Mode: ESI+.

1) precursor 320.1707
	303.1439 (29) "C14H23O7+"
	285.1337 (60) "C14H21O6+"
	285.0976 (41)
	267.1231 (100) "C14H19O5+"
	267.0869 (38)
	249.1125 (50) "C14H17O4+"
	249.0764 (18)
	239.1279 (44) "C13H19O4+"
	239.0918 (29) "C12H15O5+"
	231.1011 (22) "C14H15O3+"
	225.1120 (21) "C12H17O4+"
	221.1171 (34) "C13H17O3+"
	221.0815 (26) "C12H13O4+"
	207.1012 (18) "C12H15O3+"
	203.1066 (23) "C13H15O2+"
	197.1174 (21) "C11H17O3+"
	179.1066 (27) "C11H15O2+"
	155.0705 (48) "C8H11O3+"
	151.0755 (17) "C9H11O2+"
	141.0549 (16) "C7H9O3+"
	137.0599 (18) "C8H9O2+"
	129.0546 (16) "C6H9O3+"
	127.0754 (17) "C7H11O2+"
	125.0598 (43) "C7H9O2+"
	109.0650 (23) "C7H9O+"
	101.0598 (22) "C5H9O2+"
	99.0441 (32) "C5H7O2+"
	95.0492 (36) "C6H7O+"
Result: Ion formula C14H26NO7+; adduct and structure open. Confidence 0.98. tR 0.7 min.

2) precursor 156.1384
	156.1385 (100) "precursor"
	139.1119 (1) "C9H15O+"
	139.0754 (1)
	139.0388 (1)
	138.1277 (2) "C9H16N+"
	138.0913 (1)
	138.0549 (4)
	128.0706 (4)
	114.0915 (12) "C6H12NO+"
	114.0551 (10)
	112.1119 (1) "C7H14N+"
	111.0805 (1) "C7H11O+"
	111.0442 (4)
	110.0684 (2)
	110.0601 (5)
	100.0758 (1)
	98.0966 (4) "C6H12N+"
	97.0649 (3) "C6H9O+"
	97.0284 (1)
	96.0808 (4) "C6H10N+"
	96.0444 (2)
	95.0493 (1)
	93.0700 (1) "C7H9+"
	86.0965 (1) "C5H12N+"
	86.0602 (1) "C4H8NO+"
	84.0809 (1) "C5H10N+"
	83.0494 (15) "C5H7O+"
	82.0655 (1) "C5H8N+"
Result: Ion formula C9H18NO+; adduct and structure open. Possibly formed in the source. Confidence 1.00. tR 1.0 min.

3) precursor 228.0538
	211.0274 (11) "C6H11O6S+"
	210.1480 (5)
	205.0291 (8)
	193.0166 (19) "C6H9O5S+"
	183.1492 (4)
	179.0497 (4)
	170.1177 (17)
	165.0910 (4)
	161.0390 (8)
	120.9955 (100) "C3H5O3S+"
	102.9849 (26) "C3H3O2S+"
	101.1154 (3)
	100.1122 (3)
Result: Likely formula C6H10O6S ([M+NH4]+, ion C6H14NO6S+). Confidence 0.99. tR 1.1 min.

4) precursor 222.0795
	222.0792 (9) "precursor"
	205.0530 (100) "C8H13O4S+"
	187.0974 (3)
	187.0424 (65) "C8H11O3S+"
	169.0319 (11) "C8H9O2S+"
	163.0366 (10)
	143.0703 (17) "C7H11O3+"
	141.0910 (7) "C8H13O2+"
	141.0369 (4)
	137.0598 (18) "C8H9O2+"
	125.0598 (9) "C7H9O2+"
	123.0805 (10)
	121.0648 (9) "C8H9O+"
	109.0649 (4)
	107.0493 (3)
	99.0441 (55) "C5H7O2+"
	95.0856 (6) "C7H11+"
	93.0699 (5) "C7H9+"
	81.0700 (3)
Result: Likely formula C8H12O4S ([M+NH4]+, ion C8H16NO4S+). Confidence 0.95. tR 2.5 min.

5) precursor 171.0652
	171.0653 (20) "precursor"
	153.0909 (9)
	153.0547 (34) "C8H9O3+"
	135.0804 (4)
	135.0441 (12) "C8H7O2+"
	125.0598 (45) "C7H9O2+"
	113.0233 (6)
	111.0804 (9)
	111.0441 (100) "C6H7O2+"
	109.0649 (34) "C7H9O+"
	107.0492 (25) "C7H7O+"
	97.0648 (21) "C6H9O+"
	97.0285 (6)
	95.0492 (6) "C6H7O+"
	93.0699 (4) "C7H9+"
	91.0542 (3) "C7H7+"
	83.0493 (5) "C5H7O+"
	81.0700 (8) "C6H9+"
	79.0544 (14) "C6H7+"
Result: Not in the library, but it fragments like Hydroxyphenyllactic acid (O=C(O)C(O)Cc1ccc(O)cc1) offset by -12.0000 = -C. 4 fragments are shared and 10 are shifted. So [M+H]+ of C8H10O4. The link is tentative. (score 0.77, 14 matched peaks). tR 2.5 min.

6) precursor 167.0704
	167.0703 (71) "precursor"
	149.0960 (6)
	149.0598 (100) "C9H9O2+"
	139.0754 (10) "C8H11O2+"
	125.0960 (5)
	125.0598 (52) "C7H9O2+"
	123.0804 (8)
	121.1011 (4)
	121.0648 (28) "C8H9O+"
	111.0804 (9) "C7H11O+"
	109.0648 (13) "C7H9O+"
	107.0855 (9)
	107.0492 (6) "C7H7O+"
	97.0648 (18) "C6H9O+"
	97.0284 (13)
	95.0856 (7) "C7H11+"
	95.0491 (7) "C6H7O+"
	93.0699 (14) "C7H9+"
	91.0542 (11)
	85.0285 (4)
	81.0701 (6) "C6H9+"
	79.0544 (8) "C6H7+"
Result: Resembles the [M+H-H2O]+ spectrum of 3,4-dihydroxyphenylglycol (OCC(O)c1ccc(O)c(O)c1, m/z 153.0546); the precursor differs by +CH2. 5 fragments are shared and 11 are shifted. That gives C9H11O3+. Treat the relationship as a lead only. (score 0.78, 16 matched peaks). tR 2.5 min.

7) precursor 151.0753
	151.0756 (54) "precursor"
	133.0648 (47) "C9H9O+"
	123.0804 (27)
	109.0649 (26) "C7H9O+"
	107.0855 (16) "C8H11+"
	105.0699 (100) "C8H9+"
	95.0856 (32) "C7H11+"
	95.0492 (4) "C6H7O+"
	93.0699 (7) "C7H9+"
	91.0543 (7) "C7H7+"
	81.0701 (15) "C6H9+"
	79.0544 (9) "C6H7+"
Result: Level 3: related to the [M+H-H2O]+ ion of 3,4-dihydroxyphenylglycol, OCC(O)c1ccc(O)c(O)c1, with +CH2 -O (-1.9793 Da). 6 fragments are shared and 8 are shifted. That gives C9H11O2+. Treat the relationship as a lead only. tR 3.0 min.

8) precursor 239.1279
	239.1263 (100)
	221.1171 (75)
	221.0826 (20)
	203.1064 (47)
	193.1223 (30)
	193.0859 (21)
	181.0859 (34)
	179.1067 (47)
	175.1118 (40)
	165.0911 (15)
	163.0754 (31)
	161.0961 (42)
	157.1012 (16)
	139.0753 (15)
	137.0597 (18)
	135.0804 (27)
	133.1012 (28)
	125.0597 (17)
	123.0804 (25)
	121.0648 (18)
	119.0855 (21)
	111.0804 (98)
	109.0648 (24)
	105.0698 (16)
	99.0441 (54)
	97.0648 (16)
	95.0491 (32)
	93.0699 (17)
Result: No annotation. tR 4.2 min.

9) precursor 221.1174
	221.1170 (80) "precursor"
	203.1066 (100) "C13H15O2+"
	203.0710 (19)
	185.0961 (34) "C13H13O+"
	179.1067 (43) "C11H15O2+"
	175.1119 (100) "C12H15O+"
	163.0754 (39) "C10H11O2+"
	161.0962 (97) "C11H13O+"
	157.1013 (41) "C12H13+"
	151.1119 (39)
	147.1169 (19) "C11H15+"
	147.0806 (17) "C10H11O+"
	143.0855 (25) "C11H11+"
	135.0805 (18)
	133.1013 (50)
	131.0856 (17) "C10H11+"
	123.0805 (21)
	121.0649 (26) "C8H9O+"
	119.0856 (30) "C9H11+"
	109.0649 (29) "C7H9O+"
	107.0492 (29) "C7H7O+"
	105.0700 (30) "C8H9+"
	99.0442 (33)
	97.0649 (19) "C6H9O+"
	95.0492 (48) "C6H7O+"
	93.0700 (29) "C7H9+"
	81.0700 (19) "C6H9+"
	79.0544 (23) "C6H7+"
Result: Level 3: related to the [M+H-H2O]+ ion of artemisinin, CC1CCC2C(C)C(=O)OC3OC4(C)CCC1C32OO4, with -C2H4O (-44.0262 Da). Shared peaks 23, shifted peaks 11. That gives C13H17O3+. Treat the relationship as a lead only. tR 4.6 min.

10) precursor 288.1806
	271.1540 (55) "C14H23O5+"
	253.1435 (100) "C14H21O4+"
	235.1329 (92) "C14H19O3+"
	217.1224 (98) "C14H17O2+"
	207.1380 (39) "C13H19O2+"
	199.1117 (17) "C14H15O+"
	195.1015 (4)
	193.1223 (9) "C12H17O2+"
	189.1273 (34) "C13H17O+"
	175.1117 (21) "C12H15O+"
	171.1167 (10)
	159.0805 (12)
	157.1012 (14) "C12H13+"
	153.0910 (7)
	147.1168 (11) "C11H15+"
	141.0910 (4) "C8H13O2+"
	139.0753 (5) "C8H11O2+"
	135.1167 (8)
	135.0804 (5)
	133.1011 (5)
	127.0753 (7) "C7H11O2+"
	125.0597 (6) "C7H9O2+"
	121.0648 (13) "C8H9O+"
	119.0855 (6) "C9H11+"
	109.0648 (14) "C7H9O+"
	107.0855 (4) "C8H11+"
	99.0440 (21)
	93.0699 (10) "C7H9+"
Result: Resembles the [M+H]+ spectrum of a known compound (NC(CCCCCC(=O)O)CCCCC(=O)O, m/z 246.1700); the precursor differs by +C2H2O. 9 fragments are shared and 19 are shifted. Formula C14H25NO5, [M+H]+. Treat the relationship as a lead only. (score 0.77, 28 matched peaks). tR 4.9 min.

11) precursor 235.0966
	235.0964 (39) "precursor"
	217.1223 (55)
	217.0867 (38) "C13H13O3+"
	207.1017 (31) "C12H15O3+"
	199.1118 (28)
	193.0860 (45) "C11H13O3+"
	189.1273 (28)
	189.0910 (58) "C12H13O2+"
	177.0911 (34) "C11H13O2+"
	175.1118 (57)
	175.0755 (32) "C11H11O2+"
	171.1169 (30)
	171.0806 (25) "C12H11O+"
	165.0910 (22) "C10H13O2+"
	161.0962 (32) "C11H13O+"
	159.0806 (22) "C11H11O+"
	157.1013 (26) "C12H13+"
	147.0805 (33) "C10H11O+"
	143.0856 (24) "C11H11+"
	135.0805 (30)
	133.1012 (26)
	131.0856 (23) "C10H11+"
	123.0441 (100) "C7H7O2+"
	119.0856 (24) "C9H11+"
	109.0649 (24) "C7H9O+"
	107.0855 (22) "C8H11+"
	97.0649 (26) "C6H9O+"
	95.0492 (22) "C6H7O+"
Result: Ion formula C13H15O4+; adduct and structure open. Confidence 1.00. tR 5.6 min.

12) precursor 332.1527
	315.1261 (100) "C15H23O5S+"
	297.1693 (9)
	297.1159 (10) "C15H21O4S+"
	279.1588 (8)
	265.1435 (17) "C15H21O4+"
	247.1331 (8) "C15H19O3+"
	233.1537 (39) "C15H21O2+"
	215.1433 (29)
	197.1326 (19)
	187.1481 (13) "C14H19+"
	183.1017 (12) "C10H15O3+"
	175.1118 (21) "C12H15O+"
	173.1325 (10) "C13H17+"
	167.0704 (15) "C9H11O3+"
	165.0911 (9) "C10H13O2+"
	157.1012 (12) "C12H13+"
	151.1118 (16) "C10H15O+"
	139.1117 (9) "C9H15O+"
	139.0754 (12) "C8H11O2+"
	133.1012 (19)
	125.0598 (14) "C7H9O2+"
	121.1012 (32)
	121.0648 (10) "C8H9O+"
	105.0699 (8) "C8H9+"
	99.0441 (19) "C5H7O2+"
	95.0856 (23) "C7H11+"
	93.0699 (14) "C7H9+"
	81.0700 (8) "C6H9+"
Result: Best ion formula, uncertain: C15H26NO5S+. Confidence 0.88. tR 5.9 min.

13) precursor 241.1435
	241.1434 (18) "precursor"
	223.1328 (44) "C13H19O3+"
	205.1223 (100) "C13H17O2+"
	195.1379 (36)
	187.1116 (24) "C13H15O+"
	177.1273 (51) "C12H17O+"
	169.1011 (7) "C13H13+"
	163.1117 (4) "C11H15O+"
	159.1168 (20) "C12H15+"
	145.1011 (13)
	135.1167 (13) "C10H15+"
	133.1011 (4)
	127.0753 (8)
	123.0804 (3)
	121.1011 (3)
	119.0854 (3) "C9H11+"
	109.0648 (7)
	107.0855 (6) "C8H11+"
	99.0440 (5) "C5H7O2+"
	97.0648 (9) "C6H9O+"
	95.0855 (4) "C7H11+"
	93.0699 (4) "C7H9+"
	91.0541 (4)
	85.0648 (5) "C5H9O+"
	81.0700 (9) "C6H9+"
Result: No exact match. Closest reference: 5,8-Dihydroxy-3,5,8-trimethyl-4a,5,6,7,7a,8,9,9a-octahydroazuleno[6,5-b]furan-2(4H)-one, CC1=C2CC3C(CCC3(C)O)C(C)(O)CC2OC1=O ([M+H]+ 267.1591), shifted by -26.0157 (-C2H2). 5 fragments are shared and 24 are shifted. Likely C13H20O4, observed as [M+H]+. The scaffold is a hypothesis. tR 6.0 min.

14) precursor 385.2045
	385.2047 (100) "precursor"
	367.1942 (67) "C20H31O4S+"
	350.2050 (35)
	349.1832 (19) "C20H29O3S+"
	332.1942 (31)
	223.1150 (40) "C13H19OS+"
	183.1016 (29) "C10H15O3+"
	167.1067 (23) "C10H15O2+"
	165.0907 (19) "C10H13O2+"
	165.0731 (37) "C10H13S+"
	149.0961 (21)
	145.1012 (18)
	139.0753 (20) "C8H11O2+"
	133.1012 (24)
	125.0597 (19) "C7H9O2+"
	123.0804 (20)
	121.1012 (22)
	119.0856 (20) "C9H11+"
	111.0805 (23) "C7H11O+"
	111.0264 (27) "C6H7S+"
	109.0648 (30) "C7H9O+"
	107.0855 (26) "C8H11+"
	101.0598 (26) "C5H9O2+"
	99.0441 (41) "C5H7O2+"
	95.0855 (26) "C7H11+"
	95.0491 (19) "C6H7O+"
	93.0699 (27) "C7H9+"
	85.0649 (23) "C5H9O+"
Result: Level 4: C20H33O5S+. tR 6.5 min.

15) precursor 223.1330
	223.1329 (100) "precursor"
	205.1223 (38) "C13H17O2+"
	187.1118 (9) "C13H15O+"
	177.1274 (28) "C12H17O+"
	165.0910 (7) "C10H13O2+"
	163.1118 (15) "C11H15O+"
	163.0754 (8) "C10H11O2+"
	161.1325 (60) "C12H17+"
	159.1169 (38) "C12H15+"
	149.1326 (20) "C11H17+"
	147.1168 (7) "C11H15+"
	147.0805 (6) "C10H11O+"
	145.1012 (14)
	133.1011 (6)
	125.0597 (7) "C7H9O2+"
	123.0804 (6)
	121.1012 (6)
	121.0648 (6) "C8H9O+"
	119.0855 (16) "C9H11+"
	109.0648 (7) "C7H9O+"
	107.0855 (10) "C8H11+"
	105.0699 (14) "C8H9+"
	99.0441 (9)
	97.0648 (7) "C6H9O+"
	95.0855 (9) "C7H11+"
	95.0492 (9) "C6H7O+"
	93.0699 (10) "C7H9+"
	81.0700 (14) "C6H9+"
Result: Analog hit: parthenolide | C=C1C(=O)OC2C1CCC(C)=CCCC1(C)OC21 | [M+H]+ | delta -26.0157 | -C2H2. 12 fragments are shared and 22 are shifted. Formula C13H18O3, [M+H]+. Suggests C2H2 fewer. Treat the relationship as a lead only. tR 6.5 min.

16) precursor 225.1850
	225.1839 (11) "precursor"
	207.1743 (40) "C14H23O+"
	207.1382 (26)
	189.1638 (41) "C14H21+"
	189.1276 (13)
	165.1275 (16) "C11H17O+"
	161.1326 (20) "C12H17+"
	149.1325 (41) "C11H17+"
	149.0963 (11)
	149.0598 (12)
	147.1169 (26) "C11H15+"
	133.1012 (31)
	125.0961 (18) "C8H13O+"
	123.0804 (10)
	121.1012 (27)
	119.0855 (24) "C9H11+"
	111.0804 (11) "C7H11O+"
	109.1012 (21) "C8H13+"
	109.0648 (17) "C7H9O+"
	107.0855 (100) "C8H11+"
	105.0699 (47) "C8H9+"
	99.0441 (16) "C5H7O2+"
	97.0648 (19) "C6H9O+"
	95.0855 (40) "C7H11+"
	93.0699 (22) "C7H9+"
	85.0649 (20) "C5H9O+"
	81.0701 (19) "C6H9+"
	79.0544 (10) "C6H7+"
Result: Ion formula C14H25O2+; adduct and structure open. Confidence 1.00. tR 7.5 min.

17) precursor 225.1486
	225.1488 (8) "precursor"
	207.1379 (27) "C13H19O2+"
	189.1274 (25) "C13H17O+"
	171.1169 (9)
	165.1274 (16)
	161.1325 (20) "C12H17+"
	151.1117 (74) "C10H15O+"
	149.0961 (9)
	149.0598 (41)
	147.1168 (21) "C11H15+"
	133.1012 (39)
	123.1168 (17) "C9H15+"
	121.1011 (14)
	121.0648 (100) "C8H9O+"
	119.0855 (14) "C9H11+"
	111.0804 (10) "C7H11O+"
	109.1012 (79) "C8H13+"
	109.0648 (15) "C7H9O+"
	107.0855 (40) "C8H11+"
	105.0699 (29) "C8H9+"
	105.0336 (17)
	99.0441 (15)
	97.0648 (44) "C6H9O+"
	95.0855 (12) "C7H11+"
	95.0492 (9) "C6H7O+"
	93.0699 (53) "C7H9+"
	91.0542 (16) "C7H7+"
	81.0700 (31) "C6H9+"
Result: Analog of 3a-hydroxy-3,5a,9-trimethyl-2H,3H,3aH,4H,5H,5aH,6H,7H,8H,9bH-naphtho[1,2-b]furan-2-one (CC1=C2C3OC(=O)C(C)C3(O)CCC2(C)CCC1); mass difference -26.0157, -C2H2. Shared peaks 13, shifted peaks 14. Formula C13H20O3, [M+H]+. The link is tentative. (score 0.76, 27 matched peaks). tR 7.7 min.

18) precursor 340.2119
	323.1854 (42) "C18H27O5+"
	305.1748 (100) "C18H25O4+"
	287.1643 (28) "C18H23O3+"
	277.1799 (4) "C17H25O3+"
	269.1537 (15) "C18H21O2+"
	263.1642 (6)
	259.1693 (9) "C17H23O2+"
	251.1432 (6)
	245.1536 (9) "C16H21O2+"
	241.1588 (7) "C17H21O+"
	231.1744 (7) "C16H23O+"
	227.1432 (5) "C16H19O+"
	213.1637 (5)
	183.1017 (11)
	181.0860 (6)
	179.1067 (5)
	167.1067 (7)
	165.0911 (5) "C10H13O2+"
	161.0961 (8) "C11H13O+"
	153.0910 (11)
	149.0962 (6)
	139.0754 (5)
	135.1168 (6)
	133.1012 (5)
	123.0804 (4)
	121.1012 (4)
	99.0441 (4) "C5H7O2+"
	95.0491 (13) "C6H7O+"
Result: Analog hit: Isolactarorufin | CC1(C)CC2C(C1)C(C)(O)C13CC1(COC3=O)C2O | [M+NH4]+ | delta +56.0262 | +C3H4O. 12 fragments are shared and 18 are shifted. Likely C18H26O5, observed as [M+NH4]+. The scaffold is a hypothesis. tR 8.0 min.

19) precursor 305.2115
	287.2001 (100) "C19H27O2+"
	287.1647 (15)
	269.1896 (38) "C19H25O+"
	245.1901 (36) "C17H25O+"
	229.1588 (17) "C16H21O+"
	227.1794 (27) "C17H23+"
	213.1274 (15)
	185.1325 (17) "C14H17+"
	171.1169 (23) "C13H15+"
	161.0962 (38) "C11H13O+"
	159.1170 (18) "C12H15+"
	157.1013 (19) "C12H13+"
	153.0912 (16) "C9H13O2+"
	145.1012 (22)
	143.0856 (21) "C11H11+"
	133.1012 (23)
	131.0856 (15) "C10H11+"
	121.1012 (20)
	121.0648 (19) "C8H9O+"
	119.0856 (30) "C9H11+"
	109.0648 (18) "C7H9O+"
	107.0856 (19) "C8H11+"
	105.0699 (17) "C8H9+"
	97.0649 (16) "C6H9O+"
	95.0856 (26) "C7H11+"
	93.0699 (21) "C7H9+"
	85.0649 (24) "C5H9O+"
	81.0701 (17) "C6H9+"
Result: Level 3: related to the [M+H]+ ion of Testololactone, CC12CCC3C(CC=C4CC(=O)CCC43C)C1CCC(=O)O2, with +H2 (+2.0157 Da). (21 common, 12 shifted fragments) That gives C19H28O3 ([M+H]+). The scaffold is a hypothesis. tR 8.5 min.

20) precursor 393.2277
	393.2256 (42) "precursor"
	241.1432 (100) "C13H21O4+"
	223.1327 (59) "C13H19O3+"
	205.1224 (50) "C13H17O2+"
	183.1018 (89) "C10H15O3+"
	167.1069 (43) "C10H15O2+"
	165.0911 (60) "C10H13O2+"
	159.1169 (43) "C12H15+"
	153.0912 (66) "C9H13O2+"
	149.0963 (44)
	145.1012 (49)
	137.0962 (51) "C9H13O+"
	135.0805 (56)
	133.1012 (48)
	127.0754 (42) "C7H11O2+"
	123.0805 (47)
	121.1012 (49)
	119.0856 (45) "C9H11+"
	111.0805 (66) "C7H11O+"
	109.0649 (66) "C7H9O+"
	107.0856 (76) "C8H11+"
	101.0598 (42) "C5H9O2+"
	99.0441 (75) "C5H7O2+"
	97.0649 (63) "C6H9O+"
	95.0856 (59) "C7H11+"
	95.0492 (44) "C6H7O+"
	93.0700 (57) "C7H9+"
	81.0701 (41) "C6H9+"
Result: Ion formula C22H33O6+; adduct and structure open. Another ion of the same compound would help confirm this. Confidence 0.98. tR 8.9 min.

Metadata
Source given for the study: environmental samples
Mass spectrometer: Q Exactive
Study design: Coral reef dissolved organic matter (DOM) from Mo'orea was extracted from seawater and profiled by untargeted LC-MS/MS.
Method: Q Exactive LC-MS/MS, PPL extract
Material: seawater DOM (PPL extract)
Setting: coral reef, Mo'orea
Study: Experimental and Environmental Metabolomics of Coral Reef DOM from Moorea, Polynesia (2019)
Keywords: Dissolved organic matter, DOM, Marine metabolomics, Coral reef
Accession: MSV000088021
